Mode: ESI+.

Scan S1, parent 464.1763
97.0281:39 111.0434:76[C6H7O2+] 115.0379:33 125.0593:151[C7H9O2+] 153.0541:999[C8H9O3+] 261.8601:35
What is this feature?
C19H30NO12+; most likely C19H26O12 as [M+NH4]+. No structure assigned. Class: Organooxygen compounds. Observed at 6.0 min.
Possible structures for C19H26O12 [M+NH4]+ (probability): 0.15 COc1cc(C=O)ccc1OC1OC(COC2OCC(O)C(O)C2O)C(O)C(O)C1O (in silico); 0.06 Bretschneideroside a, COc1cc(C=O)ccc1OC1OC(COC2OCC(O)(CO)C2O)C(O)C(O)C1O; 0.79 not listed

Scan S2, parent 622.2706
103.0749:198[C5H11O2+] 117.0899:52[C6H13O2+] 120.0802:999 127.0748:87[C7H11O2+] 131.0699:131[C6H11O3+] 145.0854:117[C7H13O3+] 149.0595:72[C9H9O2+] 152.0865:44 163.0960:474[C7H15O4+] 166.0857:945[C9H12NO2+] 371.7861:39 469.8678:42
Annotation?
Level 4: C27H44NO15+. Observed at 2.1 min.

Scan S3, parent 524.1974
86.0961:10 91.0537:40 95.0486:14 100.1116:10 118.0856:85 119.0484:54[C8H7O+] 123.0433:86[C7H7O2+] 136.0750:623 147.0434:72[C9H7O2+] 165.0540:999[C9H9O3+] 167.0698:37 177.0537:14 182.0805:757[C9H12NO3+] 209.0802:17
Which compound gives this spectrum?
Formula only (level 4): ion C21H34NO14+; adduct uncertain. Observed at 1.9 min.

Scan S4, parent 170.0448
81.0331:64[C5H5O+] 83.0485:66[C5H7O+] 98.0053:194 100.0162:55 111.0074:71[C5H3O3+] 111.0435:999[C6H7O2+] 116.0161:78 121.0393:72 125.0161:145 139.0386:168
What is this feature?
Ion formula C7H8NO4+; adduct and structure open. Observed at 2.1 min.

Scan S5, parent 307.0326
97.0280:144[C5H5O2+] 98.9836:542[H4O4P+] 108.0437:122[C6H6NO+] 113.0340:999[C4H5N2O2+] 136.0387:593[C7H6NO2+] 148.0388:262[C8H6NO2+] 168.0650:438[C8H10NO3+] 179.0447:468[C8H7N2O3+] 195.0046:193[C5H8O6P+] 208.0599:307 225.0857:128 226.0700:211 254.0655:279 271.0922:177
What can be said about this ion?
Ion formula C9H12N2O8P+; adduct and structure open. Observed at 1.8 min.
Possible structures for C9H11N2O8P [M+H]+ (probability): 0.11 O=C1CC2OCC3OC(C4OP(=O)(O)OC34)N2C(=O)N1; 0.04 O=c1ccn2c(n1)OC1C(OP(=O)(O)O)C(CO)OC12 (in silico); 0.85 not listed

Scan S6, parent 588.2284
86.0959:137[C5H12N+] 103.0750:76[C5H11O2+] 128.0700:86[C6H10NO2+] 129.0541:85[C6H9O3+] 131.0697:93[C6H11O3+] 132.1014:194[C6H14NO2+] 136.0749:149[C8H10NO+] 145.0855:60[C7H13O3+] 146.0806:999[C6H12NO3+] 163.0961:212[C7H15O4+] 164.0906:53[C6H14NO4+] 165.0541:239[C9H9O3+] 182.0810:141[C9H12NO3+] 345.1323:58[C19H21O6+]
Best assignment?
Tentative composition C26H38NO14+. Another ion of the same compound would help confirm this. Observed at 1.9 min.

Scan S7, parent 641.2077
82.0879:62 151.0386:999[C8H7O3+] 239.0894:51 411.1813:50
Identity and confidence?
Ion formula C29H37O16+; adduct and structure open. Class: Tannins. Observed at 5.0 min.

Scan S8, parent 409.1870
118.0648:66[C8H8N+] 132.0807:18 141.0853:13 142.0656:14 144.0806:62[C10H10N+] 146.0598:323[C9H8NO+] 159.0915:35 170.0598:31 188.0706:999[C11H10NO2+] 205.0967:33 279.9056:13
What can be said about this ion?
Ion formula C22H25N4O4+; adduct and structure open. Class: Indoles and derivatives. Observed at 5.6 min.
Possible structures for C11H12N2O2 [2M+H]+ (probability): 0.30 Tryptophan, NC(Cc1c[nH]c2ccccc12)C(=O)O; 0.70 not listed

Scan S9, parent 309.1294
84.0439:226[C4H6NO+] 85.0280:97[C4H5O2+] 102.0544:247[C4H8NO2+] 126.0545:220[C6H8NO2+] 130.0493:999[C5H8NO3+] 147.0758:105[C5H11N2O3+] 150.0544:126[C8H8NO2+] 162.0758:168[C6H12NO4+] 168.0651:133[C8H10NO3+] 172.0601:117[C7H10NO4+] 178.0495:209[C9H8NO3+] 180.0861:116[C6H14NO5+] 186.0758:219[C8H12NO4+] 196.0601:155[C9H10NO4+]
What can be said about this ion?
C11H21N2O8+; most likely C11H20N2O8 as [M+H]+. No structure assigned. Observed at 1.8 min.
Possible structures for C11H20N2O8 [M+H]+ (probability): 0.10 NC(=O)CCC(NC1OC(CO)C(O)C(O)C1O)C(=O)O; 0.90 not listed

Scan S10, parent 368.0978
97.0280:28 169.1000:32 178.0493:398[C9H8NO3+] 206.0444:999[C10H8NO4+] 232.2313:26 264.9813:30
Identity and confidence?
C16H18NO9+; most likely C16H17NO9 as [M+H]+. No structure assigned. Observed at 3.4 min.
Possible structures for C16H17NO9 [M+H]+ (probability): 0.19 Xanthurenate-8-O-glucoside, O=C(O)c1cc(O)c2cccc(OC3OC(CO)C(O)C(O)C3O)c2n1; 0.03 O=C(O)c1cc(OC2OC(CO)C(O)C(O)C2O)c2cccc(O)c2n1; 0.78 not listed

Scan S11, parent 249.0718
87.0547:351[C3H7N2O+] 88.0388:775[C3H6NO2+] 89.0233:100[C3H5O3+] 98.0231:948[C4H4NO2+] 99.0073:162[C4H3O3+] 114.0543:159[C5H8NO2+] 116.0335:347[C4H6NO3+] 124.0387:898[C6H6NO2+] 126.0180:484[C5H4NO3+] 140.0337:344[C6H6NO3+] 142.0492:334[C6H8NO3+] 150.0180:999[C7H4NO3+] 168.0285:387[C7H6NO4+] 186.0388:146[C7H8NO5+]
Which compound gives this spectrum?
C8H13N2O7+; most likely C8H12N2O7 as [M+H]+. No structure assigned. Class: Carboxylic acids and derivatives. Observed at 1.8 min.
Possible structures for C8H12N2O7 [M+H]+ (probability): 0.20 NC(=O)CC(NC(=O)C(O)CC(=O)O)C(=O)O (in silico); 0.06 Aspartyl-Aspartate, NC(CC(=O)O)C(=O)NC(CC(=O)O)C(=O)O; 0.74 not listed

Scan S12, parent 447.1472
285.0753:109 315.1048:115[C12H20NaO8+] 317.0836:10[C11H18NaO9+] 447.1467:999[precursor]
Best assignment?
C17H28NaO12+; most likely C17H28O12 as [M+Na]+. No structure assigned. Another ion of the same compound would help confirm this. Observed at 1.9 min.

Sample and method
Sample origin: Sorghum bicolor
Instrument: Orbitrap Fusion
Method: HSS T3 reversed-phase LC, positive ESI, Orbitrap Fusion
Strain: accession PI29
Material: root
Dataset: Sorghum Root Metabolomics
Tags: Sorghum, root, plant
